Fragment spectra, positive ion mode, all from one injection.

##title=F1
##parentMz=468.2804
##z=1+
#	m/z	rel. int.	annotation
1	86.0606	10
2	87.0446	7	C4H7O2+
3	100.0762	7
4	117.0549	5	C5H9O3+
5	145.0860	10	C7H13O3+
6	146.0812	27
7	172.0969	10	C8H14NO3+
8	190.1074	19	C8H16NO4+
9	248.1493	4	C11H22NO5+
10	468.2805	100	C21H42NO10+ (precursor)
//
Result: Formula only (level 4): ion C21H42NO10+; adduct uncertain. Retention 5.7 min.

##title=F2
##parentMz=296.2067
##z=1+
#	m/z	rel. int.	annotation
1	87.0445	9	C4H7O2+
2	131.0703	15	C6H11O3+
3	145.0858	100	C7H13O3+
4	253.0792	6
5	279.1805	12	C13H27O6+
//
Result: Ion C13H30NO6+, likely [M+NH4]+ of C13H26O6; structure open. Confidence 0.97. Retention 5.7 min.

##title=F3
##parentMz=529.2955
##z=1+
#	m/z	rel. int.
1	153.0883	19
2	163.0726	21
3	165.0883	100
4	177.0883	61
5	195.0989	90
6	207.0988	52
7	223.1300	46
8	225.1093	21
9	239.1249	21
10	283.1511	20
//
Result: No confident match or formula. Retention 5.8 min.

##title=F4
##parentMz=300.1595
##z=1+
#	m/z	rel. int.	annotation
1	90.0919	100	C4H12NO+
2	133.0285	40	C8H5O2+
3	172.0449	5
4	193.0648	10
5	211.0753	97	C14H11O2+
6	265.1429	6
7	300.1590	7	C18H22NO3+ (precursor)
//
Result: Ion C18H22NO3+, likely [M+H]+ of C18H21NO3; structure open. Likely class: Benzene and substituted derivatives. Confidence 0.98. Retention 5.7 min.
Chance of each structure for C18H21NO3 [M+H]+: 2-[2-(dimethylamino)ethoxy]-2,2-diphenylacetic acid, CN(C)CCOC(C(=O)O)(c1ccccc1)c1ccccc1 (in silico), p=0.07 | 2-[2-(dimethylamino)ethoxy-phenylmethyl]benzoic acid, CN(C)CCOC(c1ccccc1)c1ccccc1C(=O)O, p=0.06 | not listed, p=0.87

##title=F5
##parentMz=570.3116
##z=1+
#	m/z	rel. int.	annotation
1	86.0606	5	C4H8NO+
2	87.0446	5	C4H7O2+
3	117.0549	25	C5H9O3+
4	146.0812	11	C6H12NO3+
5	160.0968	100	C7H14NO3+
6	204.1228	5	C9H18NO4+
7	306.1546	7	C13H24NO7+
8	364.1965	6	C16H30NO8+
9	408.2227	10	C18H34NO9+
10	570.3112	92	C25H48NO13+ (precursor)
//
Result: Precursor ion composition C25H48NO13+; no structure assigned. Retention 6.0 min.

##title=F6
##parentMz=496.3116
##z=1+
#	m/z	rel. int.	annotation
1	117.0548	15	C5H9O3+
2	146.0811	7	C6H12NO3+
3	160.0968	53	C7H14NO3+
4	172.0968	4	C8H14NO3+
5	186.1124	6	C9H16NO3+
6	202.1073	3	C9H16NO4+
7	204.1231	3	C9H18NO4+
8	464.2494	4
9	478.3011	8	C23H44NO9+
10	496.3118	100	C23H46NO10+ (precursor)
//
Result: Ion formula C23H46NO10+; adduct and structure open. Confidence 0.98. Retention 5.7 min.

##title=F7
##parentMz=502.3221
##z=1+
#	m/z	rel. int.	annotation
1	87.0446	6	C4H7O2+
2	89.0603	16	C4H9O2+
3	117.0549	100	C5H9O3+
4	131.0704	66	C6H11O3+
5	133.0860	9	C6H13O3+
6	161.0809	9	C7H13O4+
7	175.0967	6	C8H15O4+
//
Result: Ion C22H48NO11+, likely [M+NH4]+ of C22H44O11; structure open. Confidence 0.99. Retention 5.9 min.
Chance of each structure for C22H44O11 [M+NH4]+: COC(=O)COCCOCCOCCOCCOCCOCCOCCOCCOC(C)C, p=0.23 | CCOCCOCCOCCOCCOCCOCCOCCOCCOCCC(=O)OC, p=0.18 | CCOC(=O)CCOCCOCCOCCOCCOCCOCCOCCOCCOC, p=0.09 | not listed, p=0.50

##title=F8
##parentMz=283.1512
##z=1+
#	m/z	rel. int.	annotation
1	83.0861	4	C6H11+
2	177.0884	100	C7H9N6+
3	205.1223	6
4	207.0991	11	C8H11N6O+
5	219.1377	4
6	233.1169	5
7	265.0977	10
8	265.1435	6
//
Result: Ion formula C11H19N6O3+; adduct and structure open. This ion alone may not settle the call. Confidence 0.91. Retention 5.8 min.

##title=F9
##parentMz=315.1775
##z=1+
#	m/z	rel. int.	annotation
1	163.0726	100	C6H7N6+
2	177.0883	26
3	207.0989	6
4	209.1145	9	C8H13N6O+
5	239.1250	12	C9H15N6O2+
//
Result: Ion formula C12H23N6O4+; adduct and structure open. This ion alone may not settle the call. Confidence 0.91. Retention 5.7 min.

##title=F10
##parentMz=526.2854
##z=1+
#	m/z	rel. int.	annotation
1	88.0763	15	C4H10NO+
2	102.0554	11	C4H8NO2+
3	116.0710	100	C5H10NO2+
4	128.0708	7	C6H10NO2+
5	145.0861	8	C7H13O3+
6	160.0969	10	C7H14NO3+
7	262.1291	8	C11H20NO6+
8	320.1706	7	C14H26NO7+
9	364.1967	14	C16H30NO8+
10	526.2868	87	C23H44NO12+ (precursor)
//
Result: Level 4: C23H44NO12+. Retention 5.8 min.

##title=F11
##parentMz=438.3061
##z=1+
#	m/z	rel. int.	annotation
1	84.0813	4	C5H10N+
2	85.0654	1	C5H9O+
3	86.0606	1	C4H8NO+
4	87.0446	8	C4H7O2+
5	102.0917	26	C5H12NO+
6	145.0859	14	C7H13O3+
7	160.1331	5	C8H18NO2+
8	236.1855	1	C11H26NO4+
9	403.1771	2
10	438.3062	100	C21H44NO8+ (precursor)
//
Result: Level 4: C21H44NO8+. Retention 5.8 min.

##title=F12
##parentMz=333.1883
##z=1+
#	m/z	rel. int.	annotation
1	163.0726	100	C6H7N6+
2	177.0884	9	C7H9N6+
3	195.0989	17
4	207.0989	4
5	209.1146	5
6	225.1093	22
7	239.1249	19	C9H15N6O2+
//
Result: Ion C12H25N6O5+, likely [M+H]+ of C12H24N6O5; structure open. Confidence 0.98. Retention 5.7 min.
Chance of each structure for C12H24N6O5 [M+H]+: COCN(COC)c1nc(NCO)nc(N(COC)COC)n1, p=0.47 | COCNc1nc(N(CO)COC)nc(N(COC)COC)n1, p=0.30 | not listed, p=0.23

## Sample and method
Source given for the study: environmental samples
Acquired on: Q Exactive
Preparation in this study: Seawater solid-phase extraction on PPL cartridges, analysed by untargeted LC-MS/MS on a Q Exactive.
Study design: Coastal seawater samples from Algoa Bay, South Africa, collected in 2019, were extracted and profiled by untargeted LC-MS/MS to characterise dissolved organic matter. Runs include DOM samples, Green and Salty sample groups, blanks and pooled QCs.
Extract: PPL solid-phase extraction
Material: coastal sea water DOM
Data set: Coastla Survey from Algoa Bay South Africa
